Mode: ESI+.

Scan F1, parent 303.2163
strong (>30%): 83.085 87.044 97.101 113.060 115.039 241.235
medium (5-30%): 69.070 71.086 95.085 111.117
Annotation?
Assigned ions: 115.039 C5H7O3+, 87.044 C4H7O2+. Ion C16H31O5+, likely [M+H]+ of C16H30O5; structure open. Retention time: 320 s.

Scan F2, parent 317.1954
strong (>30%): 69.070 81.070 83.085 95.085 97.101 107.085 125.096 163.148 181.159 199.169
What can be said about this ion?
Ion C16H29O6+, likely [M+H]+ of C16H28O6; structure open. Class: Fatty Acyls. Retention time: 321 s.
Possible structures for C16H28O6 [M+H]+ (probability): 12-(3-carboxypropanoyloxy)dodecanoic acid, O=C(O)CCCCCCCCCCCOC(=O)CCC(=O)O (0.20); not listed (0.80)

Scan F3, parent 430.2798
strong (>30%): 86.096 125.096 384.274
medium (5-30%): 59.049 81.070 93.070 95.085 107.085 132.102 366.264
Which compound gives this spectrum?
Fragments: 384.274 C21H38NO5+, 132.102 C6H14NO2+, 125.096 C8H13O+, 107.085 C8H11+, 95.085 C7H11+, 86.096 C5H12N+. Ion C22H40NO7+, likely [M+H]+ of C22H39NO7; structure open. Retention time: 322 s.

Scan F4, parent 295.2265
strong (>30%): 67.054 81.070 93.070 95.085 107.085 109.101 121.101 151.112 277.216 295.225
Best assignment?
Ion formula C18H31O3+; adduct and structure open. Retention time: 330 s.

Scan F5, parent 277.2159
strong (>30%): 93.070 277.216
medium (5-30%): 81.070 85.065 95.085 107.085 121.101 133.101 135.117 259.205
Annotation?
Fragments: 135.117 C10H15+, 121.101 C9H13+, 107.085 C8H11+, 95.085 C7H11+, 93.070 C7H9+, 81.070 C6H9+. Ion formula C18H29O2+; adduct and structure open. Retention time: 333 s.

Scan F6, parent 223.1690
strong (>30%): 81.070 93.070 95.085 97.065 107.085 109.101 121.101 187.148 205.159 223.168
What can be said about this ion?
Ion formula C14H23O2+; adduct and structure open. Retention time: 334 s.

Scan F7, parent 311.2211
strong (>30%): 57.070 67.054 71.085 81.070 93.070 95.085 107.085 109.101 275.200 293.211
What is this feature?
Ion formula C18H31O4+; adduct and structure open. Retention time: 335 s.

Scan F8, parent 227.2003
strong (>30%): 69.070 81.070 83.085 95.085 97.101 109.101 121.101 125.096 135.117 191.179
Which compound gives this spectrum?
Ion formula C14H27O2+; adduct and structure open. Retention time: 336 s.

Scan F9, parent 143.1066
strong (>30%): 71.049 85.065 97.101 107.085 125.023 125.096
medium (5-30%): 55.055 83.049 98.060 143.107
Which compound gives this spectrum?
Assigned ions: 107.085 C8H11+, 85.065 C5H9O+, 71.049 C4H7O+. Ion formula C8H15O2+; adduct and structure open. Retention time: 338 s.

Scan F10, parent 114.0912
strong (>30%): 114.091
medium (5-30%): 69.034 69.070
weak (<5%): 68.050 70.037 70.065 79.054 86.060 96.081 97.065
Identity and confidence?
Assigned ions: 97.065 C6H9O+, 96.081 C6H10N+, 79.054 C6H7+, 69.070 C5H9+, 69.034 C4H5O+, 68.050 C4H6N+. Ion formula C6H12NO+; adduct and structure open. Retention time: 340 s.

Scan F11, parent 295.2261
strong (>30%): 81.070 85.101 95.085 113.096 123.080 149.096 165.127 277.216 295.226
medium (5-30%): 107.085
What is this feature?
Ion formula C18H31O3+; adduct and structure open. Retention time: 341 s.
Possible structures for C18H30O3 [M+H]+ (probability): 8-(5-hexylfuran-2-yl)octanoic acid, CCCCCCc1ccc(CCCCCCCC(=O)O)o1 (0.23); not listed (0.77)

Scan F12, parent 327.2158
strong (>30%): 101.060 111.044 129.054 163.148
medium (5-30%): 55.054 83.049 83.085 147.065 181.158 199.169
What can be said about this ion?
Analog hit: 3-hydroxylauroyl glutamic acid | CCCCCCCCCC(O)CC(=O)NC(CCC(=O)O)C(=O)O | [M+H-H2O]+ | delta -0.9952 | +CH -N. That gives C18H31O5+. The formula is firmer than the structure. Retention time: 342 s.

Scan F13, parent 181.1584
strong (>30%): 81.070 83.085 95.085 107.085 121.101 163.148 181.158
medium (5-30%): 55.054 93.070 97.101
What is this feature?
Peaks explained: 163.148 C12H19+, 121.101 C9H13+. Ion formula C12H21O+; adduct and structure open. May be an in-source fragment. Retention time: 342 s.

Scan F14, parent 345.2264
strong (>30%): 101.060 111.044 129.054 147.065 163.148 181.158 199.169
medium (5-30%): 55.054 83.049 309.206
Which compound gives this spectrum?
Ion C18H33O6+, likely [M+H]+ of C18H32O6; structure open. Retention time: 344 s.
Possible structures for C18H32O6 [M+H]+ (probability): O=C(O)CCCCCCCCCCCOC(=O)CCCCC(=O)O (in silico) (0.12); not listed (0.88)

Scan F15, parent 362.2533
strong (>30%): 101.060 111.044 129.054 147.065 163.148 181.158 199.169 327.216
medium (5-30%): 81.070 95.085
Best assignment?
Ion C18H36NO6+, likely [M+NH4]+ of C18H32O6; structure open. Class: Fatty Acyls. Retention time: 344 s.
Possible structures for C18H32O6 [M+NH4]+ (probability): O=C(O)CCCCCCCCCCCOC(=O)CCCCC(=O)O (in silico) (0.12); not listed (0.88)

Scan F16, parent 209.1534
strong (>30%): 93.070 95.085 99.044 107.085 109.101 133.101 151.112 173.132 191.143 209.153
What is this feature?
Ion formula C13H21O2+; adduct and structure open. Retention time: 348 s.

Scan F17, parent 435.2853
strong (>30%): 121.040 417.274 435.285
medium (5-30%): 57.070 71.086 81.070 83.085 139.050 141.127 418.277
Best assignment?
Level 4: C24H39N2O5+. Retention time: 348 s.

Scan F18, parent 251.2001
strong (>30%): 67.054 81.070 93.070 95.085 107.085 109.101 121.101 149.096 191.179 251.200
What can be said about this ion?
Ion formula C16H27O2+; adduct and structure open. Class: Fatty Acyls. Retention time: 351 s.

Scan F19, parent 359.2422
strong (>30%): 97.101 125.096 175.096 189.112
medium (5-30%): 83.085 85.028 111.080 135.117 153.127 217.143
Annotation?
Fragments: 189.112 C9H17O4+, 125.096 C8H13O+. Ion C19H35O6+, likely [M+H]+ of C19H34O6; structure open. Retention time: 351 s.

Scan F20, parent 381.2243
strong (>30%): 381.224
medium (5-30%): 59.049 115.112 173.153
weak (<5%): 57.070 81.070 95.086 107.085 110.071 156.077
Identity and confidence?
Ion C19H34NaO6+, likely [M+Na]+ of C19H34O6; structure open. Another ion of the same compound would help confirm this. Retention time: 351 s.

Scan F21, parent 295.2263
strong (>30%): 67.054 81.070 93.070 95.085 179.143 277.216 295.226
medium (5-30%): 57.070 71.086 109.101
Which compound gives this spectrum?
Ion formula C18H31O3+; adduct and structure open. Retention time: 352 s.

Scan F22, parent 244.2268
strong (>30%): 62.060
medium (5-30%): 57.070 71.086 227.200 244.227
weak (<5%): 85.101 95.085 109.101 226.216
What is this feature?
N-lauroylethanolamine, C14H29NO2, [M+H]+, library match (level 2). SMILES CCCCCCCCCCCC(=O)NCCO In shorthand, NAE 12:0. Chain isomers are possible. Compound class: Organonitrogen compounds. Retention time: 353 s.

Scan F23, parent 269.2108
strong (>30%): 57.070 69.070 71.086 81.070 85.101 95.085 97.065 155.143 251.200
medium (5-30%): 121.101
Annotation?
Main product ions: 97.065 C6H9O+, 71.086 C5H11+. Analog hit: 8-hydroxy-8-(3-octyloxiran-2-yl)octanoic acid | CCCCCCCCC1OC1C(O)CCCCCCC(=O)O | [M+H-H2O]+ | delta -28.0313 | -C2H4. That gives C16H29O3+. The scaffold is a hypothesis. Retention time: 355 s.

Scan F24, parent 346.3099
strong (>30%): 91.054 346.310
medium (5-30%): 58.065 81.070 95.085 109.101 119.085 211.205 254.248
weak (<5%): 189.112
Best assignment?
Ion formula probably C23H40NO+. Retention time: 355 s.

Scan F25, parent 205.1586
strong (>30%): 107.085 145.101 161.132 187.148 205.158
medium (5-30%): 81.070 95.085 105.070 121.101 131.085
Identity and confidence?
Fragments: 187.148 C14H19+, 161.132 C12H17+, 145.101 C11H13+, 107.085 C8H11+. Ion formula C14H21O+; adduct and structure open. Retention time: 355 s.

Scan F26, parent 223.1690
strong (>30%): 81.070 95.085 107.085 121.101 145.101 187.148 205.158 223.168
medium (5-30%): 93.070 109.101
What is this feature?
Ion formula C14H23O2+; adduct and structure open. Retention time: 356 s.

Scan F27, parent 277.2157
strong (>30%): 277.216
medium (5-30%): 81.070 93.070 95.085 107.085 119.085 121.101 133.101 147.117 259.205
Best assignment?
Assigned ions: 133.101 C10H13+, 93.070 C7H9+, 81.070 C6H9+. Ion formula C18H29O2+; adduct and structure open. Class: Fatty Acyls. Retention time: 357 s.

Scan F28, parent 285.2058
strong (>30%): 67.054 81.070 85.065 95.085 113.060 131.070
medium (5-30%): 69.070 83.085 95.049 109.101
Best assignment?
Ion formula C16H29O4+; adduct and structure open. Retention time: 358 s.

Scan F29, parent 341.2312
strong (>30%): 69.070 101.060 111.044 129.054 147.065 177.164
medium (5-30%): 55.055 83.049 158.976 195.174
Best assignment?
Ion formula probably C19H33O5+. Another ion of the same compound would help confirm this. Retention time: 361 s.

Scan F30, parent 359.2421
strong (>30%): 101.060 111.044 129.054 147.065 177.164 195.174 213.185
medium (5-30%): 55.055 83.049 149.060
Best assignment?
Ion C19H35O6+, likely [M+H]+ of C19H34O6; structure open. Retention time: 361 s.

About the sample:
Source given for the study: built environment
MS platform: Q Exactive
Preparation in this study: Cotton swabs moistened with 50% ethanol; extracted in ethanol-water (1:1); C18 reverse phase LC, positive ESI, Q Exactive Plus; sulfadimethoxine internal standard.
Surface location: stair_handrail
Method: C18 positive ESI Q Exactive Plus
Setting: office building
Material: metal surface swab
Extract: 50% ethanol
Data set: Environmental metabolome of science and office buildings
Keywords: built environment
